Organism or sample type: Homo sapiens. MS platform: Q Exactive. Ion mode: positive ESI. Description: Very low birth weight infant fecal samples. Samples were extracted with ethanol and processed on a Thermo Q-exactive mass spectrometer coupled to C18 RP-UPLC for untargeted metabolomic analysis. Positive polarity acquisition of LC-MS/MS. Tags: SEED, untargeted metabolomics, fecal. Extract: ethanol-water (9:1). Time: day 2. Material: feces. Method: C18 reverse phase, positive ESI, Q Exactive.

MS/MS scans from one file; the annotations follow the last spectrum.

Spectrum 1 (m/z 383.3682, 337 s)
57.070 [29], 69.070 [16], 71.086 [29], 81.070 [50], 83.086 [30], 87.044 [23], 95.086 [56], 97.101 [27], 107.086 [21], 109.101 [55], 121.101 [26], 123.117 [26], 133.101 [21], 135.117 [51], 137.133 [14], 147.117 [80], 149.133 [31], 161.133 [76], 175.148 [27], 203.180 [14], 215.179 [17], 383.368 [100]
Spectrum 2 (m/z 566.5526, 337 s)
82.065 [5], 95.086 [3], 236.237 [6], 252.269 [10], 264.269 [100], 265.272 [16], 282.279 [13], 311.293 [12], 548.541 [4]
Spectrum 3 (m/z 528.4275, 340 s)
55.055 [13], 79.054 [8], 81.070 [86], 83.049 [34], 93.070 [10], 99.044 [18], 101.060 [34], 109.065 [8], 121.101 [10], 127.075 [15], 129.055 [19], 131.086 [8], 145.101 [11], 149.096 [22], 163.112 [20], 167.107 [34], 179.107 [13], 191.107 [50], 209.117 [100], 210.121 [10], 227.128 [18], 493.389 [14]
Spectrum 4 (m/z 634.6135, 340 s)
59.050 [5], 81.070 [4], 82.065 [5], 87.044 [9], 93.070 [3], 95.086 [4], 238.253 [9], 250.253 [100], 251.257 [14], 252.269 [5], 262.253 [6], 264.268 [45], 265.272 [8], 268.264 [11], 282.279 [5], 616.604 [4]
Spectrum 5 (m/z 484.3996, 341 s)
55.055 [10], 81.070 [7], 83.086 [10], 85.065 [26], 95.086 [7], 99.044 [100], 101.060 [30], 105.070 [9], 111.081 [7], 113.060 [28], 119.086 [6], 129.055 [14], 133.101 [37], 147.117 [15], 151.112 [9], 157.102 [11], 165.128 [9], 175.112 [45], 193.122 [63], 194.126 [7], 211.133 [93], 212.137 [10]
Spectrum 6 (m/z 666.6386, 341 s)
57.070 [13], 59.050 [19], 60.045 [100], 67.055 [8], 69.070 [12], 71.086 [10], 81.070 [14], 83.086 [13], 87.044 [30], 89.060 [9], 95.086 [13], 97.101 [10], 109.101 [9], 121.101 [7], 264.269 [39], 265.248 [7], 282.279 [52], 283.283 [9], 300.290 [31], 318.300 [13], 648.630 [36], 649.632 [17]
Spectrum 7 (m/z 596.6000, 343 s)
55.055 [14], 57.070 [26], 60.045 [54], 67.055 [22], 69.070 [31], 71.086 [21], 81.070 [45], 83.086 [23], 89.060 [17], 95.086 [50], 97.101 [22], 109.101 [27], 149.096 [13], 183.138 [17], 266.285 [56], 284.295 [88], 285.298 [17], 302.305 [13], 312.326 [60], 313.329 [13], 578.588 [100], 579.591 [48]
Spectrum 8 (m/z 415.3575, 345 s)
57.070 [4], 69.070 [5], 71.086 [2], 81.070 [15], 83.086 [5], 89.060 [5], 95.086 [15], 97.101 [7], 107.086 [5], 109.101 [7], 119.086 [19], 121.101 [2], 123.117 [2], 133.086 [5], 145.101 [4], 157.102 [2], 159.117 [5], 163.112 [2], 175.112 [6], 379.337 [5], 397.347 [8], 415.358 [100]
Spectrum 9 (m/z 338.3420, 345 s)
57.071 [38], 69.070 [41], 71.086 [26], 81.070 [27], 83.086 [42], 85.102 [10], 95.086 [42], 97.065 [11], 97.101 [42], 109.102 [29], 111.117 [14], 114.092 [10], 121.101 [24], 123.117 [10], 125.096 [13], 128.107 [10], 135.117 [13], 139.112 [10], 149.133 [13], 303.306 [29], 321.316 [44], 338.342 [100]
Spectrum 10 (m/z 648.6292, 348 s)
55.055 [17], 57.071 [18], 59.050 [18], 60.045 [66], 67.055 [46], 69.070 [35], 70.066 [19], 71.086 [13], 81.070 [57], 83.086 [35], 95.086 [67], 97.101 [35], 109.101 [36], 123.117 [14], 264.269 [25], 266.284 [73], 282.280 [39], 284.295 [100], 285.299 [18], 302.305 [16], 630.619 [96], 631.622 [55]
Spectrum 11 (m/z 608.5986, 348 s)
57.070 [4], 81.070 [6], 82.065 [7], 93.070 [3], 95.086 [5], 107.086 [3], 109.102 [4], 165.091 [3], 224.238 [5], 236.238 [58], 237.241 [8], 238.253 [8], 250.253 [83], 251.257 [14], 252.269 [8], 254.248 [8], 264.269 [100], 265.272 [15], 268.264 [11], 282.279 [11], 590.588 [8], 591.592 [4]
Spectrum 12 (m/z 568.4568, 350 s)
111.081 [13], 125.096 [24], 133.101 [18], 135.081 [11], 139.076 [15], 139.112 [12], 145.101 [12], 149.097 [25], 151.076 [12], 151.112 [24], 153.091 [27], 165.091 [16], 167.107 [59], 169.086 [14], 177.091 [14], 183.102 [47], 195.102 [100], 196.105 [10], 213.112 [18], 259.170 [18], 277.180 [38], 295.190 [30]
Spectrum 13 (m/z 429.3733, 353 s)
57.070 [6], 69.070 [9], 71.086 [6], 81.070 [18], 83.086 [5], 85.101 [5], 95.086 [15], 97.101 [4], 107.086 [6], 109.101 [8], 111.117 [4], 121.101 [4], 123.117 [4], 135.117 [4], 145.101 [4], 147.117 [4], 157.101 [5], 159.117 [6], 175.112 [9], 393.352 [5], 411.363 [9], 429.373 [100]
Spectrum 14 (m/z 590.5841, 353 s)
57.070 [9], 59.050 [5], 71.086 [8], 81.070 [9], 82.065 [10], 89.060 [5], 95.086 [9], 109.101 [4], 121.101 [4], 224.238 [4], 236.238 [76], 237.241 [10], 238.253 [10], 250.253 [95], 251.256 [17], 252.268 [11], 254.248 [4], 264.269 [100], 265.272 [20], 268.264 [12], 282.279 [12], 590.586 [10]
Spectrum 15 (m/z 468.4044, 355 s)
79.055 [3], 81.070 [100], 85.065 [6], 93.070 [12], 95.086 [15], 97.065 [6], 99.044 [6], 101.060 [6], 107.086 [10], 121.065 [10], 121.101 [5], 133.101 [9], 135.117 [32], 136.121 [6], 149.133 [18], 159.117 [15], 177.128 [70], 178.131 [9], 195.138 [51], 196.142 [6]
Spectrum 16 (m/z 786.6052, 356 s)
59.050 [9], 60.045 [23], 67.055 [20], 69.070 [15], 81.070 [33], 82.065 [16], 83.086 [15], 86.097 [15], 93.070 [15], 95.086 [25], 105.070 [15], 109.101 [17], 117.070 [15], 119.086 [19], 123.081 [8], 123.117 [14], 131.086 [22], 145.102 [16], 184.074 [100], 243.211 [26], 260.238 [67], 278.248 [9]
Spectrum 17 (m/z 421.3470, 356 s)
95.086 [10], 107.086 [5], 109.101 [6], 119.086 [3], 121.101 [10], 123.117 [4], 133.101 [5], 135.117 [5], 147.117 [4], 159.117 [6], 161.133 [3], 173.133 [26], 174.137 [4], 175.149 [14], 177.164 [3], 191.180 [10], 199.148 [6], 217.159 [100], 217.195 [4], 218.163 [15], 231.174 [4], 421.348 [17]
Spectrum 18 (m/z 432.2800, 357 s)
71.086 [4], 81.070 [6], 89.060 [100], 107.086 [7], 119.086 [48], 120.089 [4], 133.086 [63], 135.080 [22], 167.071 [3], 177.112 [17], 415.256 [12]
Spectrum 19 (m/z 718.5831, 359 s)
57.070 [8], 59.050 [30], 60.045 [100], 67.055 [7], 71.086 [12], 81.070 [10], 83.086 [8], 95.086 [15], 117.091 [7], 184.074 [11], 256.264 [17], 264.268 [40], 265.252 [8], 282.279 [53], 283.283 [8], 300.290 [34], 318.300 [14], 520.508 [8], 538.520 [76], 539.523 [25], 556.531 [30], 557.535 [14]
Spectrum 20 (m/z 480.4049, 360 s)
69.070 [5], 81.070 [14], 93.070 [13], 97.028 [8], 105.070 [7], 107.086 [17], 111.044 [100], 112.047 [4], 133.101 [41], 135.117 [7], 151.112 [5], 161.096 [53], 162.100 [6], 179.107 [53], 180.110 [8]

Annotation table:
1 (383.3682): Composition C28H47+; not identified further. Likely class: Steroids and steroid derivatives.
Peak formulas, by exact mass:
383.368 C28H47+ (precursor)
215.179 C16H23+ loss of C12H24
203.180 C15H23+ loss of C13H24
175.148 C13H19+
161.133 C12H17+
149.133 C11H17+
147.117 C11H15+
137.133 C10H17+
135.117 C10H15+
133.101 C10H13+
123.117 C9H15+
121.101 C9H13+
109.101 C8H13+
107.086 C8H11+
97.101 C7H13+
95.086 C7H11+
83.086 C6H11+
81.070 C6H9+
71.086 C5H11+
69.070 C5H9+
57.070 C4H9+
Ranked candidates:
Campesterol, CC(C)C(C)CCC(C)C1CCC2C3CC=C4CC(O)CCC4(C)C3CCC12C as [M+H-H2O]+, p=0.26
6alpha-hydroxycampestanol, CC(C)C(C)CCC(C)C1CCC2C3CC(O)C4CC(O)CCC4(C)C3CCC12C as [M+H-2H2O]+, p=0.04
none of these, p=0.70
2 (566.5526): Level 3: Cer 18:1;O2/18:0 | C36H71NO3 | [M+H]+.
Peak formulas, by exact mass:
311.293 C20H39O2+
282.279 C18H36NO+
264.269 C18H34N+
252.269 C17H34N+
236.237 C16H30N+
82.065 C5H8N+
3 (528.4275): Likely formula C30H54O6 ([M+NH4]+, ion C30H58NO6+). Estimated probability 0.95.
Peak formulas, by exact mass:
493.389 C30H53O5+ loss of H2O + NH3
227.128 C12H19O4+
209.117 C12H17O3+
191.107 C12H15O2+
179.107 C11H15O2+
167.107 C10H15O2+
163.112 C11H15O+
149.096 C10H13O+
145.101 C11H13+
131.086 C10H11+
129.055 C6H9O3+
127.075 C7H11O2+
121.101 C9H13+
109.065 C7H9O+
101.060 C5H9O2+
99.044 C5H7O2+
93.070 C7H9+
83.049 C5H7O+
81.070 C6H9+
79.054 C6H7+
55.055 C4H7+
4 (634.6135): [M+H]+ of Cer 41:2;O2, C41H79NO3 (rule-based lipid annotation). Only the total of carbons and double bonds is known.
Peak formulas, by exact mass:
282.279 C18H36NO+
268.264 C17H34NO+
264.268 C18H34N+
262.253 C18H32N+
252.269 C17H34N+
250.253 C17H32N+
238.253 C16H32N+
87.044 C4H7O2+
82.065 C5H8N+
59.050 C3H7O+
5 (484.3996): Likely formula C28H50O5 ([M+NH4]+, ion C28H54NO5+).
Peak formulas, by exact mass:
211.133 C12H19O3+
193.122 C12H17O2+
175.112 C12H15O+
165.128 C11H17O+
157.102 C12H13+
151.112 C10H15O+
147.117 C11H15+
133.101 C10H13+
129.055 C6H9O3+
119.086 C9H11+
113.060 C6H9O2+
111.081 C7H11O+
105.070 C8H9+
101.060 C5H9O2+
99.044 C5H7O2+
95.086 C7H11+
85.065 C5H9O+
83.086 C6H11+
81.070 C6H9+
55.055 C4H7+
6 (666.6386): Likely formula C42H83NO4 ([M+H]+, ion C42H84NO4+). Likely class: Sphingolipids.
Peak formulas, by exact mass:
648.630 C42H82NO3+ loss of H2O
318.300 C18H40NO3+
300.290 C18H38NO2+
282.279 C18H36NO+
264.269 C18H34N+
121.101 C9H13+
109.101 C8H13+
97.101 C7H13+
95.086 C7H11+
87.044 C4H7O2+
83.086 C6H11+
81.070 C6H9+
71.086 C5H11+
69.070 C5H9+
67.055 C5H7+
60.045 C2H6NO+
59.050 C3H7O+
57.070 C4H9+
7 (596.6000): Likely formula C38H77NO3 ([M+H]+, ion C38H78NO3+).
Peak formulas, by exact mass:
578.588 C38H76NO2+ loss of H2O
312.326 C20H42NO+
302.305 C18H40NO2+
284.295 C18H38NO+
266.285 C18H36N+
183.138 C11H19O2+
149.096 C10H13O+
109.101 C8H13+
97.101 C7H13+
95.086 C7H11+
83.086 C6H11+
81.070 C6H9+
71.086 C5H11+
69.070 C5H9+
67.055 C5H7+
60.045 C2H6NO+
57.070 C4H9+
55.055 C4H7+
8 (415.3575): Likely formula C28H46O2 ([M+H]+, ion C28H47O2+). Likely class: Steroids and steroid derivatives. Estimated probability 0.83.
Peak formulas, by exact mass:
415.358 C28H47O2+ (precursor)
397.347 C28H45O+ loss of H2O
379.337 C28H43+ loss of 2 H2O
175.112 C12H15O+
163.112 C11H15O+
159.117 C12H15+
157.102 C12H13+
145.101 C11H13+
123.117 C9H15+
121.101 C9H13+
119.086 C9H11+
109.101 C8H13+
107.086 C8H11+
97.101 C7H13+
95.086 C7H11+
83.086 C6H11+
81.070 C6H9+
71.086 C5H11+
69.070 C5H9+
57.070 C4H9+
Ranked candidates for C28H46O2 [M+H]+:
7-Ketocampesterol, CC(C)C(C)CCC(C)C1CCC2C3C(=O)C=C4CC(O)CCC4(C)C3CCC12C, p=0.12
CC(C)C(C)CCC(C)C1CCC2C3C(C=O)=C4CC(O)CCC4(C)C3CCC12C, p=0.10
5a-Campestan-3,6-dion, CC(C)C(C)CCC(C)C1CCC2C3CC(=O)C4CC(=O)CCC4(C)C3CCC12C, p=0.04
CCC(CCCC1CCC2C3C(=O)C=C4CC(O)CCC4(C)C3CCC12C)C(C)C, p=0.04
CC(CCCC(C)(C)C)C1CCC2C3C(=O)C=C4CC(O)CCC4(C)C3CCC12C, p=0.03
none of these, p=0.67
9 (338.3420): FA 22:1 amide, C22H43NO, [M+H]+ (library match).
Peak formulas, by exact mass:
338.342 C22H44NO+ (precursor)
321.316 C22H41O+ loss of NH3
303.306 C22H39+ loss of H2O + NH3
149.133 C11H17+ loss of C11H27NO
139.112 C9H15O+ loss of C13H29N
135.117 C10H15+
128.107 C7H14NO+
125.096 C8H13O+
123.117 C9H15+
121.101 C9H13+
114.092 C6H12NO+
111.117 C8H15+
109.102 C8H13+
97.101 C7H13+
97.065 C6H9O+
95.086 C7H11+
85.102 C6H13+
83.086 C6H11+
81.070 C6H9+
71.086 C5H11+
69.070 C5H9+
57.071 C4H9+
10 (648.6292): Likely formula C42H81NO3 ([M+H]+, ion C42H82NO3+). Likely class: Sphingolipids. Estimated probability 0.90.
Peak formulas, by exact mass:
630.619 C42H80NO2+ loss of H2O
302.305 C18H40NO2+
284.295 C18H38NO+
282.280 C18H36NO+
266.284 C18H36N+
264.269 C18H34N+
123.117 C9H15+
109.101 C8H13+
97.101 C7H13+
95.086 C7H11+
83.086 C6H11+
81.070 C6H9+
71.086 C5H11+
70.066 C4H8N+
69.070 C5H9+
67.055 C5H7+
60.045 C2H6NO+
59.050 C3H7O+
57.071 C4H9+
55.055 C4H7+
11 (608.5986): Fragments are those of a ceramide. Mass fits Cer 39:1;O2, C39H77NO3, as [M+H]+. Sum composition; the individual chains are not resolved.
Peak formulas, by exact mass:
590.588 C39H76NO2+ loss of H2O
282.279 C18H36NO+
268.264 C17H34NO+
264.269 C18H34N+
254.248 C16H32NO+
252.269 C17H34N+
250.253 C17H32N+
238.253 C16H32N+
236.238 C16H30N+
224.238 C15H30N+
95.086 C7H11+
82.065 C5H8N+
81.070 C6H9+
12 (568.4568): Likely formula C33H58O6 ([M+NH4]+, ion C33H62NO6+). Estimated probability 0.98.
Peak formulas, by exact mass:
295.190 C17H27O4+
277.180 C17H25O3+
259.170 C17H23O2+
213.112 C11H17O4+
195.102 C11H15O3+
183.102 C10H15O3+
177.091 C11H13O2+
169.086 C9H13O3+
167.107 C10H15O2+
165.091 C10H13O2+
153.091 C9H13O2+
151.112 C10H15O+
151.076 C9H11O2+
149.097 C10H13O+
145.101 C11H13+
139.112 C9H15O+
139.076 C8H11O2+
135.081 C9H11O+
133.101 C10H13+
125.096 C8H13O+
111.081 C7H11O+
13 (429.3733): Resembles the [M+H-H2O]+ spectrum of cholestan-6-oxo-3,5-diol (LMST01010126) (CC(C)CCCC(C)C1CCC2C3CC(=O)C4(O)CC(O)CCC4(C)C3CCC12C, m/z 401.3414); the precursor differs by +C2H4. Ion formula C29H49O2+.
Peak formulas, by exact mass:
429.373 C29H49O2+ (precursor)
411.363 C29H47O+ loss of H2O
393.352 C29H45+ loss of 2 H2O
175.112 C12H15O+
159.117 C12H15+
157.101 C12H13+
147.117 C11H15+
145.101 C11H13+
135.117 C10H15+
123.117 C9H15+
121.101 C9H13+
111.117 C8H15+
109.101 C8H13+
107.086 C8H11+
97.101 C7H13+
95.086 C7H11+
85.101 C6H13+
83.086 C6H11+
81.070 C6H9+
71.086 C5H11+
69.070 C5H9+
57.070 C4H9+
14 (590.5841): Fragments are those of a ceramide. Mass fits Cer 39:1;O2, C39H77NO3, as [M+H-H2O]+.
Peak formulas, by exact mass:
590.586 C39H76NO2+ (precursor)
282.279 C18H36NO+
268.264 C17H34NO+
264.269 C18H34N+
254.248 C16H32NO+
252.268 C17H34N+
250.253 C17H32N+
238.253 C16H32N+
236.238 C16H30N+
224.238 C15H30N+
95.086 C7H11+
82.065 C5H8N+
81.070 C6H9+
71.086 C5H11+
59.050 C3H7O+
57.070 C4H9+
15 (468.4044): Likely formula C28H50O4 ([M+NH4]+, ion C28H54NO4+).
Peak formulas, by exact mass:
195.138 C12H19O2+
177.128 C12H17O+
159.117 C12H15+
149.133 C11H17+
135.117 C10H15+
133.101 C10H13+
121.101 C9H13+
121.065 C8H9O+
107.086 C8H11+
101.060 C5H9O2+
99.044 C5H7O2+
97.065 C6H9O+
95.086 C7H11+
93.070 C7H9+
85.065 C5H9O+
81.070 C6H9+
16 (786.6052): [M+H]+ of PC 36:2, C44H84NO8P (rule-based lipid annotation).
Peak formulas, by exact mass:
278.248 C18H32NO+
260.238 C18H30N+
243.211 C18H27+
184.074 C5H15NO4P+
145.102 C11H13+
131.086 C10H11+
123.117 C9H15+
123.081 C8H11O+
119.086 C9H11+
117.070 C9H9+
109.101 C8H13+
105.070 C8H9+
95.086 C7H11+
93.070 C7H9+
86.097 C5H12N+
83.086 C6H11+
82.065 C5H8N+
81.070 C6H9+
69.070 C5H9+
67.055 C5H7+
60.045 C2H6NO+
59.050 C3H7O+
17 (421.3470): Composition C30H45O+; not identified further. Estimated probability 0.98.
Peak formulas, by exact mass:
421.348 C30H45O+ (precursor)
217.159 C15H21O+
199.148 C15H19+
191.180 C14H23+
175.149 C13H19+
173.133 C13H17+
159.117 C12H15+
147.117 C11H15+
135.117 C10H15+
133.101 C10H13+
121.101 C9H13+
109.101 C8H13+
107.086 C8H11+
95.086 C7H11+
18 (432.2800): Best structure, with high confidence: Nonaethylene glycol, OCCOCCOCCOCCOCCOCCOCCOCCOCCO (C18H38O10, [M+NH4]+). Likely class: Organooxygen compounds.
Peak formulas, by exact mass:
415.256 C18H39O10+ loss of NH3
177.112 C8H17O4+ from *CCOCCOCCOCCO
135.080 C9H11O+
133.086 C6H13O3+ from *CCOCCOCCO
119.086 C9H11+
107.086 C8H11+
89.060 C4H9O2+ from *CCOCCO
81.070 C6H9+
Ranked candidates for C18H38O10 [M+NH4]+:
Nonaethylene glycol, OCCOCCOCCOCCOCCOCCOCCOCCOCCO, p=0.90
none of these, p=0.10
19 (718.5831): Likely formula C40H79NO9 ([M+H]+, ion C40H80NO9+). Likely class: Fatty Acyls. Estimated probability 0.98.
Peak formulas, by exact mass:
556.531 C34H70NO4+ loss of C6H10O5
538.520 C34H68NO3+ loss of C6H12O6
520.508 C34H66NO2+ loss of C6H14O7
318.300 C18H40NO3+
300.290 C18H38NO2+
282.279 C18H36NO+
265.252 C18H33O+
264.268 C18H34N+
256.264 C16H34NO+
184.074 C9H12O4+•
117.091 C6H13O2+
95.086 C7H11+
83.086 C6H11+
81.070 C6H9+
71.086 C5H11+
67.055 C5H7+
60.045 C2H6NO+
59.050 C3H7O+
57.070 C4H9+
20 (480.4049): Likely formula C29H50O4 ([M+NH4]+, ion C29H54NO4+).
Peak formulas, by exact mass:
179.107 C11H15O2+
161.096 C11H13O+
151.112 C10H15O+
135.117 C10H15+
133.101 C10H13+
111.044 C6H7O2+
107.086 C8H11+
105.070 C8H9+
97.028 C5H5O2+
93.070 C7H9+
81.070 C6H9+
69.070 C5H9+
